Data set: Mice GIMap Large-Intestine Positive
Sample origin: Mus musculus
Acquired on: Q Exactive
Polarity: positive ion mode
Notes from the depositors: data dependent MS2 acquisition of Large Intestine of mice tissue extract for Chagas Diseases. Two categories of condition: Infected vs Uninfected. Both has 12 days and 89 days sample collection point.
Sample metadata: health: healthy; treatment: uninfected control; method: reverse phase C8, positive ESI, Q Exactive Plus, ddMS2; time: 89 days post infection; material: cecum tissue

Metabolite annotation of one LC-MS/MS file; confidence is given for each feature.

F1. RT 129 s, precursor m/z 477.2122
- 56.0498 [20] (C3H6N+)
- 60.0558 [9]
- 61.0109 [14] (C2H5S+)
- 70.0652 [52] (C4H8N+)
- 84.0444 [42] (C4H6NO+)
- 86.0964 [17] (C5H12N+)
- 98.0603 [9] (C5H8NO+)
- 102.0549 [25] (C4H8NO2+)
- 104.0528 [34] (C4H10NS+)
- 116.0705 [20] (C5H10NO2+)
- 146.0635 [12] (C6H12NOS+)
- 158.0930 [8] (C6H12N3O2+)
- 175.1188 [18] (C6H15N4O2+)
- 477.2117 [100] (precursor)
Annotation: Ion C18H33N6O7S+, likely [M+H]+ of C18H32N6O7S; structure open. Class: Polypeptides.
Ranked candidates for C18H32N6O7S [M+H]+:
  CSCCC(NC(C)=O)C(=O)NC(CCC(=O)O)C(=O)NC(CCCNC(=N)N)C(=O)O (in silico) (0.11)
  something else (0.89)

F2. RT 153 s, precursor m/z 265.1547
- 55.0546 [11] (C4H7+)
- 70.0652 [3] (C4H8N+)
- 72.0808 [100] (C4H10N+ valine immonium)
- 84.0808 [2] (C5H10N+)
- 86.0964 [8] (C5H12N+)
- 110.0713 [2]
- 120.0807 [31] (C8H10N+ phenylalanine immonium)
- 166.0862 [12] (C9H12NO2+ (loss of C5H9NO))
- 265.1550 [8] (precursor)
Annotation: Putatively Valylphenylalanine (C14H20N2O3, [M+H]+): CC(C)C(N)C(=O)NC(Cc1ccccc1)C(=O)O

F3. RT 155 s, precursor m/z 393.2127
- 70.0652 [32] (C4H8N+)
- 72.0808 [26] (C4H10N+)
- 84.0444 [8] (C4H6NO+)
- 84.0808 [13] (C5H10N+)
- 86.0964 [100] (C5H12N+)
- 110.0713 [8] (C5H8N3+)
- 120.0808 [66] (C8H10N+)
- 129.1021 [8] (C6H13N2O+)
- 130.0652 [9] (C9H8N+)
- 143.1179 [8] (C7H15N2O+)
- 166.0862 [7] (C9H12NO2+)
- 200.1393 [28] (C9H18N3O2+)
- 228.1342 [13] (C10H18N3O3+)
- 234.1237 [16] (C12H16N3O2+)
Annotation: Ion C19H29N4O5+, likely [M+H]+ of C19H28N4O5; structure open. Class: Polypeptides.

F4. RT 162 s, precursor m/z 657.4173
- 70.0652 [40] (C4H8N+)
- 72.0808 [14] (C4H10N+)
- 84.0444 [8] (C4H6NO+)
- 84.0808 [9] (C5H10N+)
- 86.0964 [100] (C5H12N+)
- 110.0713 [9] (C5H8N3+)
- 120.0808 [15] (C8H10N+)
- 141.1022 [7] (C7H13N2O+)
- 157.1335 [7] (C8H17N2O+)
- 201.1234 [80] (C9H17N2O3+)
- 229.1182 [42] (C10H17N2O4+)
- 300.1554 [42] (C13H22N3O5+)
- 413.2395 [25] (C19H33N4O6+)
- 526.3235 [6] (C25H44N5O7+)
Annotation: Ion C31H57N6O9+, likely [M+H]+ of C31H56N6O9; structure open.

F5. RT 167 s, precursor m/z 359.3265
- 55.0546 [15] (C4H7+)
- 67.0544 [14] (C5H7+)
- 69.0700 [15] (C5H9+)
- 70.0652 [16] (C4H8N+)
- 72.0808 [100] (C4H10N+)
- 81.0699 [19] (C6H9+)
- 86.0964 [70] (C5H12N+)
- 95.0855 [22] (C7H11+)
- 109.1012 [11] (C8H13+)
- 200.1394 [26]
- 228.1343 [14]
- 324.2895 [53] (C20H38NO2+ (loss of H2O + NH3))
- 341.3159 [63] (C20H41N2O2+ (loss of H2O))
- 359.3264 [91] (precursor)
Annotation: Ion C20H43N2O3+, likely [M+H]+ of C20H42N2O3; structure open.
Ranked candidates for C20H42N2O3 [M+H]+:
  NCCCCNC(=O)CCCCCCCC(O)CCCCCCCO (in silico) (0.06)
  NCCCCNC(=O)CCCCCCCCC(O)CCCCCCO (in silico) (0.04)
  something else (0.90)
